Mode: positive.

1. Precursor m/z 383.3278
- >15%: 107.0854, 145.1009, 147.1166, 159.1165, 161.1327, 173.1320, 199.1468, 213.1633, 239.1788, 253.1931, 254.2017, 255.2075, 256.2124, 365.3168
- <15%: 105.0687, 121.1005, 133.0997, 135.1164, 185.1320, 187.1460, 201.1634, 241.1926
Composition C27H43O+; not identified further. Estimated probability 1.00. tR 389 s.
Annotated peaks: 105.0687 C8H9+; 107.0854 C8H11+; 121.1005 C9H13+; 133.0997 C10H13+; 135.1164 C10H15+; 145.1009 C11H13+; 147.1166 C11H15+; 159.1165 C12H15+; 161.1327 C12H17+; 173.1320 C13H17+; 185.1320 C14H17+; 187.1460 C14H19+; 199.1468 C15H19+; 201.1634 C15H21+; 213.1633 C16H21+; 239.1788 C18H23+; 241.1926 C18H25+; 253.1931 C19H25+; 255.2075 C19H27+; 365.3168 C27H41+

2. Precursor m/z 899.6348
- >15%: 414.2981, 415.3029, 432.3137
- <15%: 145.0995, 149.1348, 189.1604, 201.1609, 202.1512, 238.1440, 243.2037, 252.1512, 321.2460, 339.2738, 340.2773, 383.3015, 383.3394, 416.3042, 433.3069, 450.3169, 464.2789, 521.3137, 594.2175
Composition C52H87N2O10+; not identified further. Likely class: Steroids and steroid derivatives. Estimated probability 1.00. tR 304 s.
Annotated peaks: 414.2981 C26H40NO3+
Possible structures for C26H43NO5 [2M+H]+ (probability): Glycoursodeoxycholic acid, CC(CCC(=O)NCC(=O)O)C1CCC2C3C(O)CC4CC(O)CCC4(C)C3CCC12C (30%); Glycohyodeoxycholic acid, CC(CCC(=O)NCC(=O)O)C1CCC2C3CC(O)C4CC(O)CCC4(C)C3CCC12C (7%); other (63%)

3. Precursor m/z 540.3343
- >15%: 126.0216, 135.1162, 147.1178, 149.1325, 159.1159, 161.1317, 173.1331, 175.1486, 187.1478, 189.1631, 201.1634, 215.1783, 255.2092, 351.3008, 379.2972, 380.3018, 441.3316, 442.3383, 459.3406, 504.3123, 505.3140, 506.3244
Composition C29H50NO6S+; not identified further. Likely class: Steroids and steroid derivatives. Estimated probability 0.99. tR 317 s.
Annotated peaks: 126.0216 C2H8NO3S+; 135.1162 C10H15+; 147.1178 C11H15+; 149.1325 C11H17+; 159.1159 C12H15+; 161.1317 C12H17+; 173.1331 C13H17+; 175.1486 C13H19+; 187.1478 C14H19+; 189.1631 C14H21+; 201.1634 C15H21+; 215.1783 C16H23+; 255.2092 C19H27+; 351.3008 C26H39+; 379.2972 C27H39O+; 441.3316 C29H45O3+; 442.3383 C25H48NO3S+; 459.3406 C29H47O4+; 504.3123 C29H46NO4S+

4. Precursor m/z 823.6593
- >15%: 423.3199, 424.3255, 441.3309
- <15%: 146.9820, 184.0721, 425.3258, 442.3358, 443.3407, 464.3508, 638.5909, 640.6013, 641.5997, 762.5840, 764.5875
Composition C54H88NaO4+; not identified further. Likely class: Steroids and steroid derivatives. Estimated probability 0.94. tR 484 s.
Possible structures for C27H44O2 [2M+Na]+ (probability): 7-Oxocholesterol, CC(C)CCCC(C)C1CCC2C3C(=O)C=C4CC(O)CCC4(C)C3CCC12C (30%); CC(C)CCCC(C)C1CCC2C3CC(O)C4=CC(=O)CCC4(C)C3CCC12C (4%); other (66%)

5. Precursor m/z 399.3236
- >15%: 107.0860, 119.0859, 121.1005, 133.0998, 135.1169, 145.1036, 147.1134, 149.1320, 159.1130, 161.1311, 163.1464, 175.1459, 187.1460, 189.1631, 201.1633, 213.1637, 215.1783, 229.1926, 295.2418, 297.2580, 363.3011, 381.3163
Composition C27H43O2+; not identified further. Estimated probability 0.99. tR 411 s.
Annotated peaks: 107.0860 C8H11+; 119.0859 C9H11+; 121.1005 C9H13+; 133.0998 C10H13+; 135.1169 C10H15+; 149.1320 C11H17+; 161.1311 C12H17+; 163.1464 C12H19+; 175.1459 C13H19+; 187.1460 C14H19+; 189.1631 C14H21+; 201.1633 C15H21+; 213.1637 C16H21+; 215.1783 C16H23+; 229.1926 C17H25+; 295.2418 C22H31+; 297.2580 C22H33+; 363.3011 C27H39+; 381.3163 C27H41O+

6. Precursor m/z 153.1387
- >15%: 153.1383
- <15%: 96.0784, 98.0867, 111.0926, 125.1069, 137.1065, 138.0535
Composition C9H17N2+; not identified further. Likely class: Azepanes. Estimated probability 0.92. tR 633 s.
Annotated peaks: 111.0926 C6H11N2+; 125.1069 C7H13N2+; 137.1065 C8H13N2+; 153.1383 precursor

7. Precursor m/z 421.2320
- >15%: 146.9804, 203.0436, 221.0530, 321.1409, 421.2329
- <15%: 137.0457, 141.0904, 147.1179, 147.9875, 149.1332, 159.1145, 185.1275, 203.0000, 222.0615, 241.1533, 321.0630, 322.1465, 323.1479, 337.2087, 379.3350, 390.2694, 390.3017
Likely formula C18H39O7P ([M+Na]+, ion C18H39NaO7P+). Estimated probability 0.96. tR 374 s.
Annotated peaks: 141.0904 C8H13O2+; 146.9804 C2H5NaO4P+; 203.0436 C6H13NaO4P+; 321.1409 C12H27NaO6P+; 421.2329 precursor
Possible structures for C18H39O7P [M+Na]+ (probability): Tri(butoxyethyl)phosphate, CCCCOCCOP(=O)(OCCOCCCC)OCCOCCCC (17%); other (83%)

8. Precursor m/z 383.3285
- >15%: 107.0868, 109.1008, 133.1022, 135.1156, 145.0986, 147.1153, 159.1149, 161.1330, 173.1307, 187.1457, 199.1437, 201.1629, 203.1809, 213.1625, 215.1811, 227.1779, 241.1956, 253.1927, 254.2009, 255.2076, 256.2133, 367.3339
Composition C27H43O+; not identified further. Likely class: Steroids and steroid derivatives. Estimated probability 1.00. tR 352 s.
Annotated peaks: 107.0868 C8H11+; 109.1008 C8H13+; 133.1022 C10H13+; 135.1156 C10H15+; 147.1153 C11H15+; 159.1149 C12H15+; 161.1330 C12H17+; 173.1307 C13H17+; 187.1457 C14H19+; 201.1629 C15H21+; 203.1809 C15H23+; 213.1625 C16H21+; 215.1811 C16H23+; 227.1779 C17H23+; 241.1956 C18H25+; 253.1927 C19H25+; 255.2076 C19H27+

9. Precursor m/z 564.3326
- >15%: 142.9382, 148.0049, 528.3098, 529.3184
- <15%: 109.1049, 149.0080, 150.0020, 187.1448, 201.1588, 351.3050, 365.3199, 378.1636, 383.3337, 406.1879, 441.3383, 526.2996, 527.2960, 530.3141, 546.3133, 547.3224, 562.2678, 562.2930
Likely formula C29H51NO6S ([M+Na]+, ion C29H51NNaO6S+). Likely class: Steroids and steroid derivatives. Estimated probability 0.94. tR 326 s.
Possible structures for C29H51NO6S [M+Na]+ (probability): 3alpha,7alpha-dihydroxy-5beta-cholestan-26-oyl taurine, CC(CCCC(C)C1CCC2C3C(O)CC4CC(O)CCC4(C)C3CCC12C)C(=O)NCCS(=O)(=O)O (30%); CC(CCCCCC(=O)NCCS(=O)(=O)O)C1CCC2C3CCC4CC(O)CCC4(C)C3CC(O)C12C (in silico) (3%); other (67%)

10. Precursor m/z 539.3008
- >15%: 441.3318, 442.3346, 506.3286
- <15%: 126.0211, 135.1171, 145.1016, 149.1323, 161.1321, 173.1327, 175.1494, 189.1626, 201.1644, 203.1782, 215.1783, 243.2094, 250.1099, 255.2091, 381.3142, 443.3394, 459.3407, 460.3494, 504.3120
Likely formula C27H48O7S ([M+Na]+, ion C27H48NaO7S+). Likely class: Steroids and steroid derivatives. Estimated probability 0.90. tR 321 s.
Annotated peaks: 149.1323 C11H17+; 161.1321 C12H17+; 173.1327 C13H17+; 441.3318 C27H46NaO3+; 459.3407 C27H48NaO4+

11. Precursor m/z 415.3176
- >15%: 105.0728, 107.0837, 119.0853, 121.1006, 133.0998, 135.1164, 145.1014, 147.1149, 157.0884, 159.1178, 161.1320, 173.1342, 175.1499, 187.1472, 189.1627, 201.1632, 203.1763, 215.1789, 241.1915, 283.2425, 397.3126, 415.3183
Likely formula C27H46O5 ([M+H-2H2O]+, ion C27H43O3+). Estimated probability 0.92. tR 339 s.
Annotated peaks: 107.0837 C8H11+; 119.0853 C9H11+; 121.1006 C9H13+; 133.0998 C10H13+; 135.1164 C10H15+; 145.1014 C11H13+; 147.1149 C11H15+; 159.1178 C12H15+; 161.1320 C12H17+; 187.1472 C14H19+; 189.1627 C14H21+; 201.1632 C15H21+; 215.1789 C16H23+; 241.1915 C18H25+; 283.2425 C21H31+; 397.3126 C27H41O2+; 415.3183 precursor

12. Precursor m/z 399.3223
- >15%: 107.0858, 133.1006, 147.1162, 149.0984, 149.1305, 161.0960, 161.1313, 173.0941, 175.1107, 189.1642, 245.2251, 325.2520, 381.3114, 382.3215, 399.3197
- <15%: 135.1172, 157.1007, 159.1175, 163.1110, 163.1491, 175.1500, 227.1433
Composition C27H43O2+; not identified further. Likely class: Steroids and steroid derivatives. Estimated probability 1.00. tR 436 s.
Annotated peaks: 107.0858 C8H11+; 133.1006 C10H13+; 135.1172 C10H15+; 147.1162 C11H15+; 149.1305 C11H17+; 157.1007 C12H13+; 159.1175 C12H15+; 161.0960 C11H13O+; 161.1313 C12H17+; 163.1110 C11H15O+; 163.1491 C12H19+; 173.0941 C12H13O+; 175.1107 C12H15O+; 189.1642 C14H21+; 227.1433 C16H19O+; 245.2251 C18H29+; 325.2520 C23H33O+; 381.3114 C27H41O+; 399.3197 precursor
Possible structures (probability): CC(CCCC(C)(C)O)C1CCC2C3CC=C4CC(=O)C=CC4(C)C3CCC12C as [M+H]+ (29%); CC(C)C(O)CCC(C)C1CCC2C3C=CC4=CC(=O)CCC4(C)C3CCC12C as [M+H]+ (11%); 9,10-seco-5,7,10(19),22-cholestatetraene-1,3-diol, C=C1C(=CC=C2CCCC3(C)C2CCC3C(C)C=CCC(C)C)CC(O)CC1O as [M+H]+ (6%); C=C(C)CCCC(C)C1CCC2C3C(O)CC4=CC(=O)CCC4(C)C3CCC12C as [M+H]+ (3%); 7alpha,24-dihydroxycholest-4-en-3-one, CC(C)C(O)CCC(C)C1CCC2C3C(O)CC4=CC(=O)CCC4(C)C3CCC12C as [M+H-H2O]+ (3%); other (48%)

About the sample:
Source given for the study: animalia
Acquired on: maXis
Preparation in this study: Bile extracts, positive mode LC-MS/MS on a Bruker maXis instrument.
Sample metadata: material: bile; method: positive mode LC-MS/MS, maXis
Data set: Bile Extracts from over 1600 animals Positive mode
Keywords: Bile Acids, Animals, Bile Salts
Repository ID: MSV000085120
